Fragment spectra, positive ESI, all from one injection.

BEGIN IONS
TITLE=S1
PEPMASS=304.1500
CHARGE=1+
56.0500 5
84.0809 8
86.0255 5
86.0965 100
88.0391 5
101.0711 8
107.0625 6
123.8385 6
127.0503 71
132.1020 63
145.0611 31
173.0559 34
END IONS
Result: C12H22N3O6+; most likely C12H21N3O6 as [M+H]+. No structure assigned. (p = 0.96). Elutes at 0.6 min.
Candidates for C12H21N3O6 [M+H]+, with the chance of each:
  Gly-Asp-Leu, CC(C)CC(NC(=O)C(CC(=O)O)NC(=O)CN)C(=O)O: 0.11
  Gly-Asp-Ile, CCC(C)C(NC(=O)C(CC(=O)O)NC(=O)CN)C(=O)O: 0.11
  something else: 0.78
Annotated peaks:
  m/z 56.0500 C3H6N+
  m/z 84.0809 C5H10N+
  m/z 86.0965 C5H12N+
  m/z 88.0391 C3H6NO2+
  m/z 101.0711 C4H9N2O+
  m/z 127.0503 C5H7N2O2+
  m/z 132.1020 C6H14NO2+
  m/z 145.0611 C5H9N2O3+
  m/z 173.0559 C6H9N2O4+

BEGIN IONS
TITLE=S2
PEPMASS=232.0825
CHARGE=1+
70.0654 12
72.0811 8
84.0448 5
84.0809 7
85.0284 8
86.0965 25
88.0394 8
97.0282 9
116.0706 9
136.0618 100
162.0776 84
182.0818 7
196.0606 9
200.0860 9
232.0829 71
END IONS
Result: The ion is C10H10N5O2+. Class: Imidazopyrimidines. (p = 0.98). Elutes at 0.5 min.
Annotated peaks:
  m/z 84.0448 C4H6NO+
  m/z 85.0284 C4H5O2+
  m/z 88.0394 C3H6NO2+
  m/z 97.0282 C5H5O2+
  m/z 136.0618 C5H6N5+ (loss of C5H4O2)
  m/z 162.0776 C7H8N5+ (loss of C3H2O2)
  m/z 232.0829 C10H10N5O2+ precursor

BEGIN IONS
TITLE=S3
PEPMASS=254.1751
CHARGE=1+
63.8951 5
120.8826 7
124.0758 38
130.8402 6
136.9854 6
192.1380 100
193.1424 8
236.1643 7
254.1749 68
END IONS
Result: C14H24NO3+; most likely C14H23NO3 as [M+H]+. No structure assigned. (p = 0.85). Elutes at 1.0 min.
Annotated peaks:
  m/z 124.0758 C7H10NO+
  m/z 192.1380 C12H18NO+ (loss of C2H6O2)
  m/z 236.1643 C14H22NO2+ (loss of H2O)
  m/z 254.1749 C14H24NO3+ precursor

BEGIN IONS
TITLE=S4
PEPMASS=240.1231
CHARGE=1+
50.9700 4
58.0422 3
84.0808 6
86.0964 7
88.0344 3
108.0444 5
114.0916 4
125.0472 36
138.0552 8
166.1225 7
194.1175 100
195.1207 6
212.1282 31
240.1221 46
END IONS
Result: C12H18NO4+; most likely C12H17NO4 as [M+H]+. No structure assigned. Class: Carboxylic acids and derivatives. (p = 0.96). Elutes at 2.9 min.
Candidates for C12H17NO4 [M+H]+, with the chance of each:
  CC(C)CC(Nc1ccc(O)c(O)c1)C(=O)O (in silico): 0.16
  something else: 0.84
Annotated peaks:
  m/z 84.0808 C5H10N+
  m/z 86.0964 C5H12N+
  m/z 108.0444 C6H6NO+
  m/z 125.0472 C6H7NO2+•
  m/z 138.0552 C7H8NO2+
  m/z 166.1225 C10H16NO+ (loss of C2H2O3)
  m/z 194.1175 C11H16NO2+ (loss of CH2O2)
  m/z 212.1282 C11H18NO3+ (loss of CO)
  m/z 240.1221 C12H18NO4+ precursor

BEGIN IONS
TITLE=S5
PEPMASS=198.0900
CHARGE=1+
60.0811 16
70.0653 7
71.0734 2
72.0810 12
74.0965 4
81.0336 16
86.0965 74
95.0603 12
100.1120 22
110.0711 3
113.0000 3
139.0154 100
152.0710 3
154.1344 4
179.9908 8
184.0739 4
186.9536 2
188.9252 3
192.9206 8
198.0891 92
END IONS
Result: The ion is C6H17NO4P+. (p = 0.91). Elutes at 0.4 min.
Candidates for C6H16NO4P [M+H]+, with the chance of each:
  2-[hydroxy(methoxy)phosphoryl]oxyethyl-trimethylazanium, COP(=O)([O-])OCC[N+](C)(C)C: 0.17
  something else: 0.83
Annotated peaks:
  m/z 60.0811 C3H10N+
  m/z 70.0653 C4H8N+
  m/z 72.0810 C4H10N+
  m/z 74.0965 C4H12N+
  m/z 81.0336 C5H5O+
  m/z 86.0965 C5H12N+
  m/z 100.1120 C6H14N+ (loss of H3PO4)
  m/z 139.0154 C3H8O4P+ (loss of C3H9N)
  m/z 184.0739 C5H15NO4P+ (loss of CH2)
  m/z 198.0891 C6H17NO4P+ precursor

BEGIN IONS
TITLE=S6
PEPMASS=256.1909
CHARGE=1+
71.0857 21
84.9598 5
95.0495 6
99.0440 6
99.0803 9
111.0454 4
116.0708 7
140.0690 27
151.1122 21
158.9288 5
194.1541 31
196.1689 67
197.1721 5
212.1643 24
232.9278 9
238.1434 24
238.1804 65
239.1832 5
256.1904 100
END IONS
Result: The ion is C14H26NO3+. (p = 0.93). Elutes at 2.9 min.
Candidates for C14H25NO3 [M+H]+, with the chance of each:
  CCCCCC(O)C=CCN1CCCC1C(=O)O: 0.15
  something else: 0.85
Annotated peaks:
  m/z 71.0857 C5H11+
  m/z 95.0495 C6H7O+
  m/z 99.0440 C5H7O2+
  m/z 99.0803 C6H11O+
  m/z 116.0708 C5H10NO2+
  m/z 151.1122 C10H15O+
  m/z 194.1541 C12H20NO+ (loss of C2H6O2)
  m/z 196.1689 C12H22NO+ (loss of C2H4O2)
  m/z 212.1643 C12H22NO2+ (loss of C2H4O)
  m/z 238.1804 C14H24NO2+ (loss of H2O)
  m/z 256.1904 C14H26NO3+ precursor

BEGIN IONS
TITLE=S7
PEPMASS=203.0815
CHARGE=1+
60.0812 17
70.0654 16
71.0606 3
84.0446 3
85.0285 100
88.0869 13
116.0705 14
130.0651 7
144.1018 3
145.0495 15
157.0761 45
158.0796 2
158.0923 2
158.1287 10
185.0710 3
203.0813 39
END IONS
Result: The ion is C11H11N2O2+. (p = 0.99). Elutes at 0.4 min.
Annotated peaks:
  m/z 85.0285 C4H5O2+
  m/z 130.0651 C9H8N+ (loss of C2H3NO2)
  m/z 157.0761 C10H9N2+ (loss of CH2O2)
  m/z 203.0813 C11H11N2O2+ precursor

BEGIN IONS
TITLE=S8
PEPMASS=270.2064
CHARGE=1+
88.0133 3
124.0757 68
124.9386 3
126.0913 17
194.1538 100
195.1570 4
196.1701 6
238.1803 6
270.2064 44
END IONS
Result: Best ion formula, uncertain: C15H28NO3+. (p = 0.56). Elutes at 3.0 min.
Annotated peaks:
  m/z 124.0757 C7H10NO+
  m/z 126.0913 C7H12NO+
  m/z 194.1538 C12H20NO+ (loss of C3H8O2)
  m/z 196.1701 C12H22NO+ (loss of C3H6O2)
  m/z 238.1803 C14H24NO2+ (loss of CH4O)
  m/z 270.2064 C15H28NO3+ precursor

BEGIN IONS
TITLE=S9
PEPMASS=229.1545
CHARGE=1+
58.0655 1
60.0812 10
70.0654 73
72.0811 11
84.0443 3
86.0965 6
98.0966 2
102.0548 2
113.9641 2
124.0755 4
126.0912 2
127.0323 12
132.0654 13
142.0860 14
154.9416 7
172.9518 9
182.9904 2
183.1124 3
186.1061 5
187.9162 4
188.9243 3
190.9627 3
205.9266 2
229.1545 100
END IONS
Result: The ion is C11H21N2O3+. (p = 0.99). Elutes at 0.4 min.
Candidates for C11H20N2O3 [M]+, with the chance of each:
  Tmap, CC(C(=O)N1CCCC1C(=O)[O-])[N+](C)(C)C: 0.30
  something else: 0.70
Annotated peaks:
  m/z 60.0812 C3H10N+
  m/z 70.0654 C4H8N+
  m/z 72.0811 C4H10N+
  m/z 84.0443 C4H6NO+
  m/z 86.0965 C5H12N+
  m/z 124.0755 C7H10NO+
  m/z 132.0654 C5H10NO3+ (loss of C6H11N)
  m/z 142.0860 C7H12NO2+ (loss of C4H9NO)
  m/z 183.1124 C9H15N2O2+ (loss of C2H6O)
  m/z 229.1545 C11H21N2O3+ precursor

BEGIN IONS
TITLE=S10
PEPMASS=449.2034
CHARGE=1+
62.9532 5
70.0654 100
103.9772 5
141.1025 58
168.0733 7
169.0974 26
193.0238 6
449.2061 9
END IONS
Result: C21H29N4O7+; most likely C21H28N4O7 as [M+H]+. No structure assigned. Class: Polypeptides. (p = 0.98). Elutes at 2.1 min.
Candidates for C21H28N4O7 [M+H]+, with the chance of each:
  CC(NC(=O)C1CCCN1)C(=O)NC(CC(=O)O)C(=O)NC(Cc1ccccc1)C(=O)O (in silico): 0.15
  CC(N)C(=O)N1CCCC1C(=O)NC(CC(=O)O)C(=O)NC(Cc1ccccc1)C(=O)O (in silico): 0.09
  something else: 0.76
Annotated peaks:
  m/z 70.0654 C4H8N+
  m/z 141.1025 C7H13N2O+
  m/z 169.0974 C8H13N2O2+
  m/z 193.0238 C8H5N2O4+
  m/z 449.2061 C21H29N4O7+ precursor

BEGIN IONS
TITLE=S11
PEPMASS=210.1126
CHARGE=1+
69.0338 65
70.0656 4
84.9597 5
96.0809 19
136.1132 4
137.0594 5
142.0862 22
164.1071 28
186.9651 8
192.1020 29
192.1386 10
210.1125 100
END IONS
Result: The ion is C11H16NO3+. (p = 0.99). Elutes at 2.7 min.
Annotated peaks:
  m/z 69.0338 C4H5O+
  m/z 70.0656 C4H8N+
  m/z 96.0809 C6H10N+
  m/z 137.0594 C8H9O2+ (loss of C3H7NO)
  m/z 142.0862 C7H12NO2+ (loss of C4H4O)
  m/z 164.1071 C10H14NO+ (loss of CH2O2)
  m/z 192.1020 C11H14NO2+ (loss of H2O)
  m/z 210.1125 C11H16NO3+ precursor

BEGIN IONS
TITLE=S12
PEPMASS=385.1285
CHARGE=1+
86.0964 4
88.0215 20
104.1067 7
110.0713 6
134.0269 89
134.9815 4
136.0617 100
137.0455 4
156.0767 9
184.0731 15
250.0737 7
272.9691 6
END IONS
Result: Level 2: S-adenosylhomocysteine | C14H20N6O5S | [M+H]+ | Nc1ncnc2c1ncn2C1OC(CSCCC(N)C(=O)O)C(O)C1O. Elutes at 0.3 min.
Annotated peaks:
  m/z 88.0215 C3H6NS+
  m/z 134.0269 C4H8NO2S+ (piece *SCCC(N)C(=O)O)
  m/z 136.0617 C5H6N5+ protonated adenine
  m/z 250.0737 C9H16NO5S+ (piece *C1OC(CSCCC(N)C(=O)O)C(O)C1O)

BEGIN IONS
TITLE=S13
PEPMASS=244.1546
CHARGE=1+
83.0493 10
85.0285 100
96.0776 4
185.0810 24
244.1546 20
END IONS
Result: The ion is C12H22NO4+. Class: Fatty Acyls. (p = 1.00). Elutes at 1.1 min.
Annotated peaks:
  m/z 83.0493 C5H7O+
  m/z 85.0285 C4H5O2+
  m/z 185.0810 C9H13O4+ (loss of C3H9N)
  m/z 244.1546 C12H22NO4+ precursor

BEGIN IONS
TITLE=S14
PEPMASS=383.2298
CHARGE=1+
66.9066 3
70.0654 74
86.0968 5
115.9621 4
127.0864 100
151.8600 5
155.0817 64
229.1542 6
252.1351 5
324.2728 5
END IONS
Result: C18H31N4O5+; most likely C18H30N4O5 as [M+H]+. No structure assigned. (p = 1.00). Elutes at 2.2 min.
Candidates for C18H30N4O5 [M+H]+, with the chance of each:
  CC(C)CC(NC(=O)C1CCCN1C(=O)C1CCCN1C(=O)CN)C(=O)O (in silico): 0.10
  CCC(C)C(NC(=O)C1CCCN1C(=O)C1CCCN1C(=O)CN)C(=O)O (in silico): 0.06
  something else: 0.84
Annotated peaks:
  m/z 70.0654 C4H8N+
  m/z 86.0968 C5H12N+
  m/z 127.0864 C6H11N2O+
  m/z 155.0817 C7H11N2O2+
  m/z 229.1542 C11H21N2O3+
  m/z 252.1351 C12H18N3O3+

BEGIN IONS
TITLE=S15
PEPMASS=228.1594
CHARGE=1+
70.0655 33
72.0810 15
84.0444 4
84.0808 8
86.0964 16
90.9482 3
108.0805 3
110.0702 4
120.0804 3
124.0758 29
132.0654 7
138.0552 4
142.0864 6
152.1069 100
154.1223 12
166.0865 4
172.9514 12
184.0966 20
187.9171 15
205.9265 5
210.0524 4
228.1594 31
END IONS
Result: The ion is C12H22NO3+. (p = 0.93). Elutes at 0.5 min.
Annotated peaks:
  m/z 70.0655 C4H8N+
  m/z 72.0810 C4H10N+
  m/z 84.0808 C5H10N+
  m/z 86.0964 C5H12N+
  m/z 124.0758 C7H10NO+
  m/z 132.0654 C5H10NO3+ (loss of C7H12)
  m/z 142.0864 C7H12NO2+ (loss of C5H10O)
  m/z 152.1069 C9H14NO+ (loss of C3H8O2)
  m/z 154.1223 C9H16NO+ (loss of C3H6O2)
  m/z 166.0865 C9H12NO2+ (loss of C3H10O)
  m/z 184.0966 C9H14NO3+ (loss of C3H8)
  m/z 228.1594 C12H22NO3+ precursor

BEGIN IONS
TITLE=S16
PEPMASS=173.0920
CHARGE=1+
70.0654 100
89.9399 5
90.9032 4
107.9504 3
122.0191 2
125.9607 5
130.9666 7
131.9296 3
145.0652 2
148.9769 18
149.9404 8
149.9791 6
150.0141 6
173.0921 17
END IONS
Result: C7H13N2O3+; most likely C7H12N2O3 as [M+H]+. No structure assigned. Class: Carboxylic acids and derivatives. (p = 0.96). Elutes at 2.5 min.
Candidates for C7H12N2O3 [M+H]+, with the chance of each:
  H-pro-gly-oh, O=C(O)CNC(=O)C1CCCN1: 0.16
  something else: 0.84
Annotated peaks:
  m/z 70.0654 C4H8N+
  m/z 173.0921 C7H13N2O3+ precursor

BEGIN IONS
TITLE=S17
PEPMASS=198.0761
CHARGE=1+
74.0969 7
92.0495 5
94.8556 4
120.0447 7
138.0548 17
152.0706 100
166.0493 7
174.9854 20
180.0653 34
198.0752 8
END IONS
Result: C9H12NO4+; most likely C9H11NO4 as [M+H]+. No structure assigned. (p = 0.93). Elutes at 1.8 min.
Annotated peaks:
  m/z 92.0495 C6H6N+
  m/z 120.0447 C7H6NO+ (loss of C2H6O3)
  m/z 138.0548 C7H8NO2+ (loss of C2H4O2)
  m/z 152.0706 C8H10NO2+ (loss of CH2O2)
  m/z 166.0493 C8H8NO3+ (loss of CH4O)
  m/z 180.0653 C9H10NO3+ (loss of H2O)
  m/z 198.0752 C9H12NO4+ precursor

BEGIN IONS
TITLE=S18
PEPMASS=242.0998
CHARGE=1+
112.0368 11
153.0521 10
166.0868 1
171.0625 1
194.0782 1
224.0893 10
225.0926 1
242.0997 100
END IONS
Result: pantothenic acid, C9H17NO5, [M+Na]+, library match (level 2). SMILES CC(C)(CO)C(O)C(=O)NCCC(=O)O. Elutes at 0.5 min.
Annotated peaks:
  m/z 112.0368 C3H7NNaO2+
  m/z 153.0521 C6H10NaO3+ (loss of C3H7NO2)
  m/z 171.0625 C6H12NaO4+ (loss of C3H5NO)
  m/z 194.0782 C8H13NNaO3+ (loss of CH4O2)
  m/z 224.0893 C9H15NNaO4+ (loss of H2O)
  m/z 242.0997 C9H17NNaO5+ precursor

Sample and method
Organism: Mus musculus
Mass spectrometer: Q Exactive
This injection: sex: female; material: kidney; extract: methanol-water (1:1); method: C18 reverse phase, positive ESI, Q Exactive
Dataset: ABX 3D Mouse Plates 17-21
Keywords: Antibiotics, mouse models
Accession: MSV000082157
